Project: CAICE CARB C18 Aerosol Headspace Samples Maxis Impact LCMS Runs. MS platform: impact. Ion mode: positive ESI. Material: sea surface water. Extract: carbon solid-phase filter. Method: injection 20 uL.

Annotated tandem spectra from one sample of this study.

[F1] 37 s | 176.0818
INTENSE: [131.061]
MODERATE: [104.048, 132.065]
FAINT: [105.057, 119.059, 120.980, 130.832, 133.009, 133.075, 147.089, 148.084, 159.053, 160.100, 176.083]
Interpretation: Ion C9H10N3O+, likely [M+H]+ of C9H9N3O; structure open. (p = 0.96).
Structure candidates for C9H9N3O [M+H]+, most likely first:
- N-(1H-benzimidazol-2-ylmethyl)formamide, O=CNCc1nc2ccccc2[nH]1 0.45
- N-(2H-quinazolin-3-yl)formamide, O=CNN1C=c2ccccc2=NC1 0.04
- none of these 0.51
Peak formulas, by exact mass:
- 104.048 C7H6N+ loss of C2H4N2O
- 119.059 C7H7N2+ loss of C2H3NO
- 131.061 C8H7N2+ loss of CH3NO
- 133.075 C8H9N2+ loss of HNCO
- 176.083 C9H10N3O+ precursor

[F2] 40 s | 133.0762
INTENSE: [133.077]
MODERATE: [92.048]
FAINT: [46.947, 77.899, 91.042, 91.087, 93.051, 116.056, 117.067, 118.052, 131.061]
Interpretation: The ion is C8H9N2+. (p = 1.00).
Peak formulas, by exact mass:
- 92.048 C6H6N+ loss of C2H3N
- 133.077 C8H9N2+ precursor

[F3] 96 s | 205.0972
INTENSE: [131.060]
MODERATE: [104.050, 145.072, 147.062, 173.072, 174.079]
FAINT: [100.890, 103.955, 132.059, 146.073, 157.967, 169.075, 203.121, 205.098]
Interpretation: Ion C11H13N2O2+, likely [M+H]+ of C11H12N2O2; structure open. (p = 0.95).
Peak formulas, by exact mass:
- 104.050 C7H6N+
- 131.060 C8H7N2+ loss of C3H6O2
- 169.075 C11H9N2+ loss of 2 H2O
- 173.072 C10H9N2O+ loss of CH4O
- 205.098 C11H13N2O2+ precursor

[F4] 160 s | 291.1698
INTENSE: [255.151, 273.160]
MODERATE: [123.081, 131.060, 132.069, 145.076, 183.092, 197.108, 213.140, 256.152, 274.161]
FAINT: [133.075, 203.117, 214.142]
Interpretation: Ion C16H23N2O3+, likely [M+H]+ of C16H22N2O3; structure open. (p = 0.86).
Peak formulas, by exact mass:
- 123.081 C8H11O+
- 131.060 C8H7N2+
- 145.076 C9H9N2+
- 197.108 C13H13N2+ loss of C3H10O3
- 203.117 C12H15N2O+ loss of C4H8O2
- 213.140 C14H17N2+ loss of C2H6O3
- 255.151 C16H19N2O+ loss of 2 H2O
- 273.160 C16H21N2O2+ loss of H2O

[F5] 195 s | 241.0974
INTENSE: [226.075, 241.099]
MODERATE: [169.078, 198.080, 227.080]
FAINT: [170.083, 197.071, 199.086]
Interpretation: Ion C14H13N2O2+, likely [M+H]+ of C14H12N2O2; structure open. (p = 0.98).
Structure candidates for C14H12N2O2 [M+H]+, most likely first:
- 2-(1H-benzimidazol-2-yl)-6-methoxyphenol, COc1cccc(-c2nc3ccccc3[nH]2)c1O 0.22
- 4-(1H-benzimidazol-2-yl)-2-methoxyphenol, COc1cc(-c2nc3ccccc3[nH]2)ccc1O 0.12
- none of these 0.66
Peak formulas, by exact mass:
- 169.078 C11H9N2+ loss of C3H4O2
- 197.071 C12H9N2O+ loss of C2H4O
- 241.099 C14H13N2O2+ precursor

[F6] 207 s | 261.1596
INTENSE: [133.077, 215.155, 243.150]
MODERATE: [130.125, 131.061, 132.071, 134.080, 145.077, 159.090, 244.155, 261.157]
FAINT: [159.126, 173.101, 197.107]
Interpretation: Ion C15H21N2O2+, likely [M+H]+ of C15H20N2O2; structure open. (p = 0.93).
Structure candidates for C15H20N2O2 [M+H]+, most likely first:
- O=C(O)CCCCCCCc1nc2ccccc2[nH]1 (in silico) 0.21
- none of these 0.79
Peak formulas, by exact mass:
- 131.061 C8H7N2+
- 133.077 C8H9N2+
- 145.077 C9H9N2+
- 159.090 C10H11N2+
- 197.107 C13H13N2+ loss of C2H8O2
- 215.155 C14H19N2+ loss of CH2O2
- 243.150 C15H19N2O+ loss of H2O
- 261.157 C15H21N2O2+ precursor

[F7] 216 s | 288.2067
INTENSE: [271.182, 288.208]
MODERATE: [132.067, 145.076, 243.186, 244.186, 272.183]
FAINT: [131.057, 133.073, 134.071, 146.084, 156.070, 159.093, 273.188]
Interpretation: Ion C17H26N3O+, likely [M+H]+ of C17H25N3O; structure open. (p = 0.94).
Structure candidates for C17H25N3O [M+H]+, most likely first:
- NC(=O)CCCCCCCCCc1nc2ccccc2[nH]1 (in silico) 0.14
- none of these 0.86
Peak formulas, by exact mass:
- 145.076 C9H9N2+
- 159.093 C10H11N2+
- 243.186 C16H23N2+ loss of CH3NO
- 271.182 C17H23N2O+ loss of NH3
- 288.208 C17H26N3O+ precursor

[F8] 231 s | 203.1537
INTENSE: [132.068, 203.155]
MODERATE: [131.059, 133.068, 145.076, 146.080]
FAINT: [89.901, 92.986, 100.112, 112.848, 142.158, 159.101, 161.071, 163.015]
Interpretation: Ion C13H19N2+, likely [M+H]+ of C13H18N2; structure open. (p = 0.93).
Structure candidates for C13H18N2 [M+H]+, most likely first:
- 2-hexyl-1H-benzimidazole, CCCCCCc1nc2ccccc2[nH]1 0.34
- none of these 0.66
Peak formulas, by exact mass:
- 100.112 C6H14N+
- 131.059 C8H7N2+ loss of C5H12
- 145.076 C9H9N2+ loss of C4H10
- 203.155 C13H19N2+ precursor

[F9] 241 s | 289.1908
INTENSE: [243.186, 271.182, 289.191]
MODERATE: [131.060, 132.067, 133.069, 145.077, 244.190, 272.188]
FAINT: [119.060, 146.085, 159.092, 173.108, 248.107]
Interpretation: Ion C17H25N2O2+, likely [M+H]+ of C17H24N2O2; structure open. (p = 0.96).
Structure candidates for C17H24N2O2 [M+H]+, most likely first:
- O=C(O)CCCCCCCCCc1nc2ccccc2[nH]1 (in silico) 0.19
- none of these 0.81
Peak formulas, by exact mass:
- 119.060 C7H7N2+
- 131.060 C8H7N2+
- 145.077 C9H9N2+
- 159.092 C10H11N2+
- 173.108 C11H13N2+
- 243.186 C16H23N2+ loss of CH2O2
- 271.182 C17H23N2O+ loss of H2O
- 289.191 C17H25N2O2+ precursor

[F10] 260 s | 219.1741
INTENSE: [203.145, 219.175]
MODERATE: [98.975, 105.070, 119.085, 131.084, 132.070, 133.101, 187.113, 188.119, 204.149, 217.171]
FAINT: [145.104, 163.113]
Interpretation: The ion is C15H23O+. (p = 0.98).
Peak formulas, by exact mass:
- 105.070 C8H9+
- 119.085 C9H11+
- 131.084 C10H11+ loss of C5H12O
- 133.101 C10H13+ loss of C5H10O
- 163.113 C11H15O+ loss of C4H8
- 203.145 C14H19O+ loss of CH4

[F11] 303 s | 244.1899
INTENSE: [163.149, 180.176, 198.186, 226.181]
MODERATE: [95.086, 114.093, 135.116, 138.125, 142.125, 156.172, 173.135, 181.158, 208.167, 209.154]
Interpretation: Ion C13H26NO3+, likely [M+H]+ of C13H25NO3; structure open. (p = 0.78).
Structure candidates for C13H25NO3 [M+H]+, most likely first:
- N-Undecanoylglycine, CCCCCCCCCCC(=O)NCC(=O)O 0.21
- none of these 0.79
Peak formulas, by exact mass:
- 95.086 C7H11+
- 135.116 C10H15+
- 163.149 C12H19+ loss of CH7NO3
- 180.176 C12H22N+ loss of CH2O2 + H2O
- 181.158 C12H21O+ loss of CH5NO2
- 198.186 C12H24NO+ loss of CH2O2
- 208.167 C13H22NO+ loss of 2 H2O
- 209.154 C13H21O2+ loss of H2O + NH3
- 226.181 C13H24NO2+ loss of H2O

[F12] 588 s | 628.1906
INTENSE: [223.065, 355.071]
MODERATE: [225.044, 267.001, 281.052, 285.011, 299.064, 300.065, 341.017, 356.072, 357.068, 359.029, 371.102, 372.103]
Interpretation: Precursor ion composition C27H34NO16+; no structure assigned.
Peak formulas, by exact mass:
- 281.052 C9H13O10+
- 355.071 C8H19O15+
- 357.068 C11H17O13+
